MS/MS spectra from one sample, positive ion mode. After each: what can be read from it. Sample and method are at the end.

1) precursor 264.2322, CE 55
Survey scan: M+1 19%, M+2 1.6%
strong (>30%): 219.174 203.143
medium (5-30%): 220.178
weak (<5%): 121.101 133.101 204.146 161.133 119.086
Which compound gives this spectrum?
The ion is C17H30NO+. Class: Benzene and substituted derivatives. (p = 1.00). RT = 356 s.
Assigned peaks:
219.174 = C15H23O+ (loss of C2H7N)

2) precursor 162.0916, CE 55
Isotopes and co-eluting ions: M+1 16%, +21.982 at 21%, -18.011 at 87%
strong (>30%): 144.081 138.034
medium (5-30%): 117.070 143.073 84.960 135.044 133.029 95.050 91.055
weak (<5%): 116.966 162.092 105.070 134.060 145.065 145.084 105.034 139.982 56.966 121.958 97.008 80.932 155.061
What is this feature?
C10H12NO+; most likely C10H11NO as [M+H]+. No structure assigned. (p = 0.98). RT = 337 s.
Structure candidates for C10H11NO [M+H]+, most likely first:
10% Indole-3-ethanol, OCCc1c[nH]c2ccccc12
6% Dereplicator Identification - Pediculine, CC1C=C(CO)c2ccncc21
84% none of these
Assigned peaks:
91.055 = C7H7+ (loss of C3H5NO)
95.050 = C6H7O+ (loss of C4H5N)
117.070 = C9H9+ (loss of CH3NO)
144.081 = C10H10N+ (loss of H2O)
162.092 = C10H12NO+ precursor

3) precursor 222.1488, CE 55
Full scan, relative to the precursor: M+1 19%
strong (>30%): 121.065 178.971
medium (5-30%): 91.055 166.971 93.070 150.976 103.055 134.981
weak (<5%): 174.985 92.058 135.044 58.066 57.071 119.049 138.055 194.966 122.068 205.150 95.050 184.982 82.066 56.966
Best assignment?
The ion is C13H20NO2+. (p = 0.95). RT = 361 s.
Assigned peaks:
57.071 = C4H9+ (loss of C9H11NO2)
58.066 = C3H8N+ (loss of C10H12O2)
91.055 = C7H7+ (loss of C6H13NO2)
93.070 = C7H9+ (loss of C6H11NO2)
103.055 = C8H7+ (loss of C5H13NO2)
119.049 = C8H7O+ (loss of C5H13NO)
121.065 = C8H9O+ (loss of C5H11NO)
135.044 = C8H7O2+ (loss of C5H13N)
138.055 = C7H8NO2+ (loss of C6H12)

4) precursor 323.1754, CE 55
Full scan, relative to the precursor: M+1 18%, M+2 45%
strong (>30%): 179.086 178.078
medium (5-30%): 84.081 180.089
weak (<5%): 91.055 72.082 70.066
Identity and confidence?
Tentative composition C20H23N2O2+. This ion alone may not settle the call. (p = 0.90). RT = 343 s.
Assigned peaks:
84.081 = C5H10N+
178.078 = C14H10+•
179.086 = C14H11+ (loss of C6H12N2O2)

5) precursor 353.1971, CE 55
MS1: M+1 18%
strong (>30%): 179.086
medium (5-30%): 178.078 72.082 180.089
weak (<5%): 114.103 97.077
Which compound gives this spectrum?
C20H25N4O2+; most likely C20H24N4O2 as [M+H]+. No structure assigned. (p = 0.91). RT = 347 s.
Structure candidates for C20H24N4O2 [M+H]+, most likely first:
22% N=C(N)NCCCCNC(=O)OCC1c2ccccc2-c2ccccc21 (in silico)
78% none of these
Assigned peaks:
72.082 = C4H10N+
178.078 = C14H10+•
179.086 = C14H11+ (loss of C6H14N4O2)

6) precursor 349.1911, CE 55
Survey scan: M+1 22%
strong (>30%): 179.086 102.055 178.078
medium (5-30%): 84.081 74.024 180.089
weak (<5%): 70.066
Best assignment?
Tentative composition C22H25N2O2+. This ion alone may not settle the call. (p = 0.83). RT = 350 s.
Assigned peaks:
74.024 = C2H4NO2+
84.081 = C5H10N+
102.055 = C4H8NO2+
178.078 = C14H10+•
179.086 = C14H11+ (loss of C8H14N2O2)

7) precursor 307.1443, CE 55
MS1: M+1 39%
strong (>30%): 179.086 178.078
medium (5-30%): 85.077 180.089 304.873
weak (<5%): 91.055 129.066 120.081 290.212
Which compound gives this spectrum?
C19H19N2O2+; most likely C19H18N2O2 as [M+H]+. No structure assigned. (p = 0.71). RT = 347 s.
Structure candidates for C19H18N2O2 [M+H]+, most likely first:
11% 9H-fluoren-9-ylmethyl N-(2-cyanoethyl)-N-methylcarbamate, CN(CCC#N)C(=O)OCC1c2ccccc2-c2ccccc21
4% N#CCCCNC(=O)OCC1c2ccccc2-c2ccccc21 (in silico)
85% none of these
Assigned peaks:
85.077 = C4H9N2+
178.078 = C14H10+•
179.086 = C14H11+ (loss of C5H8N2O2)

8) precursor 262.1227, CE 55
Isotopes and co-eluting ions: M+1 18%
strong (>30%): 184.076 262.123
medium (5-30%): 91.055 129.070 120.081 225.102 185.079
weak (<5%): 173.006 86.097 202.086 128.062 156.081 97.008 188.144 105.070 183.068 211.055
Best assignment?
Formula C18H15NO ([M+H]+), rings plus double bonds: 12. No structure assigned. RT = 375 s.
Assigned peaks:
91.055 = C7H7+ (loss of C11H9NO)
120.081 = C8H10N+ (loss of C10H6O)
129.070 = C10H9+ (loss of C8H7NO)
184.076 = C12H10NO+ (loss of C6H6)
262.123 = C18H16NO+ precursor

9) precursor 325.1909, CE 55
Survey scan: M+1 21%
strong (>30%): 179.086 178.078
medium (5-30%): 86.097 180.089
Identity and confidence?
The ion is C20H25N2O2+. Class: Fluorenes. (p = 1.00). RT = 345 s.
Assigned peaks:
86.097 = C5H12N+
178.078 = C14H10+•
179.086 = C14H11+ (loss of C6H14N2O2)

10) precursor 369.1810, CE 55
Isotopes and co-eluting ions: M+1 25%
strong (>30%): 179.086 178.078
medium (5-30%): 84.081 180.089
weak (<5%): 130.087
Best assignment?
C21H25N2O4+; most likely C21H24N2O4 as [M+H]+. No structure assigned. (p = 0.72). RT = 369 s.
Structure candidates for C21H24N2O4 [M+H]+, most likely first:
30% NC(CCCCNC(=O)OCC1c2ccccc2-c2ccccc21)C(=O)O
27% Fmoc-Lys-OH, NCCCCC(NC(=O)OCC1c2ccccc2-c2ccccc21)C(=O)O
43% none of these
Assigned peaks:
84.081 = C5H10N+
178.078 = C14H10+•
179.086 = C14H11+ (loss of C7H14N2O4)

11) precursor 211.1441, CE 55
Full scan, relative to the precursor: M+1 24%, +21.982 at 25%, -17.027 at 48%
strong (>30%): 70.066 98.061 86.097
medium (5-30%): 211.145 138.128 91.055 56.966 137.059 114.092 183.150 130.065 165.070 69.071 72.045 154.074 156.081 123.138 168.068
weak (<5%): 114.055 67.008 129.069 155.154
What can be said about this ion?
Tentative: Cyclo(proline-leucine) (C11H18N2O2, [M+H]+), CC(C)CC1NC(=O)C2CCCN2C1=O, or a close isomer. RT = 361 s.
Assigned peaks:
70.066 = C4H8N+ (loss of C7H11NO2)
72.045 = C3H6NO+ (loss of C8H13NO)
86.097 = C5H12N+ (loss of C6H7NO2)
98.061 = C5H8NO+ (loss of C6H11NO)
114.092 = C6H12NO+ (loss of C5H7NO)
138.128 = C9H16N+ (loss of C2H3NO2)
155.154 = C9H19N2+ (loss of C2O2)
183.150 = C10H19N2O+ (loss of CO)
211.145 = C11H19N2O2+ precursor

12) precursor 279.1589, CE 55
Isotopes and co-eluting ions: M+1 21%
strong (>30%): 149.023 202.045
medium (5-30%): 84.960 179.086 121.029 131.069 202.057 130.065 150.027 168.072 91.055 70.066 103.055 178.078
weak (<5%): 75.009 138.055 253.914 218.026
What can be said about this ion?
The ion is C16H23O4+. Class: Benzene and substituted derivatives. (p = 0.95). RT = 373 s.
Structure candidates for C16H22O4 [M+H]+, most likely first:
39% Dibutyl phthalate, CCCCOC(=O)c1ccccc1C(=O)OCCCC
3% Diisobutyl phthalate, CC(C)COC(=O)c1ccccc1C(=O)OCC(C)C
58% none of these
Assigned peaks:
91.055 = C7H7+ (loss of C9H16O4)
103.055 = C8H7+ (loss of C8H16O4)
121.029 = C7H5O2+ (loss of C9H18O2)
149.023 = C8H5O3+ (loss of C8H18O)
179.086 = C14H11+ (loss of C2H12O4)

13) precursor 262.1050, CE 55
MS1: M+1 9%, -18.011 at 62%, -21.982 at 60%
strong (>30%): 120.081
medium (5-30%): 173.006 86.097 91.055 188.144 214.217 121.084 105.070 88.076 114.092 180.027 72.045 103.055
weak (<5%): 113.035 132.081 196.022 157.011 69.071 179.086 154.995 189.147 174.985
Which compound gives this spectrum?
C12H17NNaO4+; most likely C12H17NO4 as [M+Na]+. No structure assigned. This ion alone may not settle the call. (p = 0.91). RT = 366 s.
Assigned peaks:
72.045 = C3H6NO+ (loss of C9H11NaO3)
86.097 = C5H12N+ (loss of C7H5NaO4)
88.076 = C4H10NO+ (loss of C8H7NaO3)
91.055 = C7H7+ (loss of C5H10NNaO4)
103.055 = C8H7+ (loss of C4H10NNaO4)
105.070 = C8H9+ (loss of C4H8NNaO4)
114.092 = C6H12NO+ (loss of C6H5NaO3)
120.081 = C8H10N+ (loss of C4H7NaO4)
132.081 = C9H10N+ (loss of C3H7NaO4)
180.027 = C6H7NNaO4+ (loss of C6H10)

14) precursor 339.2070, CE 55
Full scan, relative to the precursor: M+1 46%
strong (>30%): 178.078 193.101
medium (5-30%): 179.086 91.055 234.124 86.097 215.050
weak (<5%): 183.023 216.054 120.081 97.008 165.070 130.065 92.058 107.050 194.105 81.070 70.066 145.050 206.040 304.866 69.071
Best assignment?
The ion is C21H27N2O2+. (p = 0.99). RT = 362 s.
Assigned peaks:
86.097 = C5H12N+
91.055 = C7H7+
120.081 = C8H10N+
178.078 = C14H10+•
179.086 = C14H11+ (loss of C7H16N2O2)
193.101 = C15H13+ (loss of C6H14N2O2)

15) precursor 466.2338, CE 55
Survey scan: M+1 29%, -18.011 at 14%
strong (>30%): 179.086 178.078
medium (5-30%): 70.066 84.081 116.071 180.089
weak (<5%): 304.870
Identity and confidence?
The ion is C26H32N3O5+. Class: Fluorenes. (p = 0.97). RT = 354 s.
Assigned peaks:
70.066 = C4H8N+
84.081 = C5H10N+
116.071 = C5H10NO2+
178.078 = C14H10+•
179.086 = C14H11+

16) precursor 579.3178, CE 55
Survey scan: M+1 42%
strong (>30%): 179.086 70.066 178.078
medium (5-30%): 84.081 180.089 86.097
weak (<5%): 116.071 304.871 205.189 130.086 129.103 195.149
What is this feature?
The ion is C32H43N4O6+. (p = 0.93). RT = 375 s.
Assigned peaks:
70.066 = C4H8N+
84.081 = C5H10N+
86.097 = C5H12N+
178.078 = C14H10+•
179.086 = C14H11+

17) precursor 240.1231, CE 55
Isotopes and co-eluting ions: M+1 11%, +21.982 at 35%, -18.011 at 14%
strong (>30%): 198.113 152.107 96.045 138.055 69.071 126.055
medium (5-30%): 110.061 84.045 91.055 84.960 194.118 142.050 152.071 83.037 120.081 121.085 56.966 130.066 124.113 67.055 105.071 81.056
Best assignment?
C12H18NO4+; most likely C12H17NO4 as [M+H]+. No structure assigned. Class: Carboxylic acids and derivatives. (p = 0.96). RT = 374 s.
Assigned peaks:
67.055 = C5H7+ (loss of C7H11NO4)
69.071 = C5H9+ (loss of C7H9NO4)
84.045 = C4H6NO+ (loss of C8H12O3)
91.055 = C7H7+ (loss of C5H11NO4)
96.045 = C5H6NO+ (loss of C7H12O3)
105.071 = C8H9+ (loss of C4H9NO4)
110.061 = C6H8NO+ (loss of C6H10O3)
120.081 = C8H10N+ (loss of C4H8O4)
124.113 = C8H14N+ (loss of C4H4O4)
126.055 = C6H8NO2+ (loss of C6H10O2)
130.066 = C9H8N+ (loss of C3H10O4)
138.055 = C7H8NO2+ (loss of C5H10O2)
142.050 = C6H8NO3+ (loss of C6H10O)
152.071 = C8H10NO2+ (loss of C4H8O2)
152.107 = C9H14NO+ (loss of C3H4O3)
194.118 = C11H16NO2+ (loss of CH2O2)
198.113 = C10H16NO3+ (loss of C2H2O)

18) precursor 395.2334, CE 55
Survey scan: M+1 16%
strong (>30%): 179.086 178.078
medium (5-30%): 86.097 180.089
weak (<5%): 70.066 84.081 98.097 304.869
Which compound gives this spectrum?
The ion is C24H31N2O3+. Class: Fluorenes. (p = 0.94). RT = 360 s.
Assigned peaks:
86.097 = C5H12N+
178.078 = C14H10+•
179.086 = C14H11+

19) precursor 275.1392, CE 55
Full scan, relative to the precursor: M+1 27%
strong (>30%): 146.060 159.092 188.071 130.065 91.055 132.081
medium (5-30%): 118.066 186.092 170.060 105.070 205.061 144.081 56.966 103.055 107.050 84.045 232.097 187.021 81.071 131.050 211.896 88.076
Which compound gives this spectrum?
C15H19N2O3+; most likely C15H18N2O3 as [M+H]+. No structure assigned. Class: Carboxylic acids and derivatives. (p = 0.93). RT = 368 s.
Structure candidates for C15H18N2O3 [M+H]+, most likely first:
7% C4:0 N-Acyl Tryptophan, CCCC(=O)NC(Cc1c[nH]c2ccccc12)C(=O)O (in silico)
5% 3-(1H-indol-3-yl)-2-(2-methylpropanamido)propanoic acid, CC(C)C(=O)NC(Cc1c[nH]c2ccccc12)C(=O)O
88% none of these
Assigned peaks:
81.071 = C6H9+ (loss of C9H10N2O3)
84.045 = C4H6NO+ (loss of C11H13NO2)
88.076 = C4H10NO+ (loss of C11H9NO2)
91.055 = C7H7+ (loss of C8H12N2O3)
103.055 = C8H7+ (loss of C7H12N2O3)
105.070 = C8H9+ (loss of C7H10N2O3)
107.050 = C7H7O+ (loss of C8H12N2O2)
118.066 = C8H8N+ (loss of C7H11NO3)
130.065 = C9H8N+ (loss of C6H11NO3)
131.050 = C9H7O+ (loss of C6H12N2O2)
132.081 = C9H10N+ (loss of C6H9NO3)
144.081 = C10H10N+ (loss of C5H9NO3)
146.060 = C9H8NO+ (loss of C6H11NO2)
159.092 = C10H11N2+ (loss of C5H8O3)
170.060 = C11H8NO+ (loss of C4H11NO2)
186.092 = C12H12NO+ (loss of C3H7NO2)
188.071 = C11H10NO2+ (loss of C4H9NO)
205.061 = C10H9N2O3+ (loss of C5H10)
232.097 = C13H14NO3+ (loss of C2H5N)

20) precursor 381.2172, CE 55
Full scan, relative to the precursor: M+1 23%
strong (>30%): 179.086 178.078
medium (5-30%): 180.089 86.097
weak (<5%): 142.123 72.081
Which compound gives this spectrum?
C23H29N2O3+; most likely C23H28N2O3 as [M+H]+. No structure assigned. Class: Fluorenes. (p = 0.93). RT = 359 s.
Structure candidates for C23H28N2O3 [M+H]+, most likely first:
21% CCC(=O)NCCCCCNC(=O)OCC1c2ccccc2-c2ccccc21 (in silico)
79% none of these
Assigned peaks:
86.097 = C5H12N+
142.123 = C8H16NO+
178.078 = C14H10+•
179.086 = C14H11+

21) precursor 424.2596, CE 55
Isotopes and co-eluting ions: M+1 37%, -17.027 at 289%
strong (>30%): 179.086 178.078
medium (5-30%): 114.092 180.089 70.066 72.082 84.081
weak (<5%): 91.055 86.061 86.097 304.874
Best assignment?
Level 4: C25H33N3O3 | [M+H]+. RT = 356 s.
Assigned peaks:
70.066 = C4H8N+
72.082 = C4H10N+
84.081 = C5H10N+
91.055 = C7H7+
114.092 = C6H12NO+
178.078 = C14H10+•
179.086 = C14H11+

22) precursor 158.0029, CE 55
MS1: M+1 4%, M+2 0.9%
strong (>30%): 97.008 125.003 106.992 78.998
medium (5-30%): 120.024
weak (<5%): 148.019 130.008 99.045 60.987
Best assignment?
No annotation. RT = 369 s

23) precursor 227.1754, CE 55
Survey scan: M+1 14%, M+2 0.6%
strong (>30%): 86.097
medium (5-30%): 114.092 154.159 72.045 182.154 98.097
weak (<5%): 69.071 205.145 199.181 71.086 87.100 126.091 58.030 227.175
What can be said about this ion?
The ion is C12H23N2O2+. Class: Carboxylic acids and derivatives. (p = 1.00). RT = 356 s.
Assigned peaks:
69.071 = C5H9+ (loss of C7H14N2O2)
72.045 = C3H6NO+ (loss of C9H17NO)
86.097 = C5H12N+ (loss of C7H11NO2)
98.097 = C6H12N+ (loss of C6H11NO2)
114.092 = C6H12NO+ (loss of C6H11NO)
154.159 = C10H20N+ (loss of C2H3NO2)
182.154 = C11H20NO+ (loss of CH3NO)
227.175 = C12H23N2O2+ precursor

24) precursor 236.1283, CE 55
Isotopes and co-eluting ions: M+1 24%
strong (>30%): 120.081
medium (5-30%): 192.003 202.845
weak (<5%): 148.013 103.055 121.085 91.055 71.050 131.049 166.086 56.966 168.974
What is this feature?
C13H17NO3, [M+H]+: Phe-C4:0 or an isomer (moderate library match). CCCC(=O)NC(Cc1ccccc1)C(=O)O. RT = 375 s.
Assigned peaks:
71.050 = C4H7O+ (loss of C9H11NO2)
103.055 = C8H7+ (loss of C5H11NO3)
120.081 = C8H10N+ (loss of C5H8O3)
131.049 = C9H7O+ (loss of C4H11NO2)
166.086 = C9H12NO2+ (loss of C4H6O)

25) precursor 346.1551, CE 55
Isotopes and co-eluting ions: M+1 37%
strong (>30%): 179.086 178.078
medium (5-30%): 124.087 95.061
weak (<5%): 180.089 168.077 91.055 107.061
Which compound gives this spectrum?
C21H20N3O2+; most likely C21H19N3O2 as [M+H]+. No structure assigned. Class: Fluorenes. (p = 0.83). RT = 336 s.
Structure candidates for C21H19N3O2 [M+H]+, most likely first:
5% C=Nc1cc(NC(=O)OCC2c3ccccc3-c3ccccc32)n(C)c1
4% O=C(OCC1c2ccccc2-c2ccccc21)N1CCc2[nH]ncc2C1 (in silico)
3% O=C(NCC=Cc1cn[nH]c1)OCC1c2ccccc2-c2ccccc21
88% none of these
Assigned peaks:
91.055 = C7H7+
95.061 = C5H7N2+
124.087 = C6H10N3+
168.077 = C7H10N3O2+ (loss of C14H10)
178.078 = C14H10+•
179.086 = C14H11+ (loss of C7H9N3O2)

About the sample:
Organism or sample type: Bacteroides thetaiotaomicron
Mass spectrometer: Thermo Q-Exactive HF
Study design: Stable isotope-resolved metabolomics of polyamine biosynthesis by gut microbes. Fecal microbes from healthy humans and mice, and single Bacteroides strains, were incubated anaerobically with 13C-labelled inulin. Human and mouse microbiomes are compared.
Run details: material: microbial cells; method: Fmoc-derivatization-LC-HRMS; time: 24 h; strain: ATCC 29148; treatment: 13C-labelled inulin tracer
Project: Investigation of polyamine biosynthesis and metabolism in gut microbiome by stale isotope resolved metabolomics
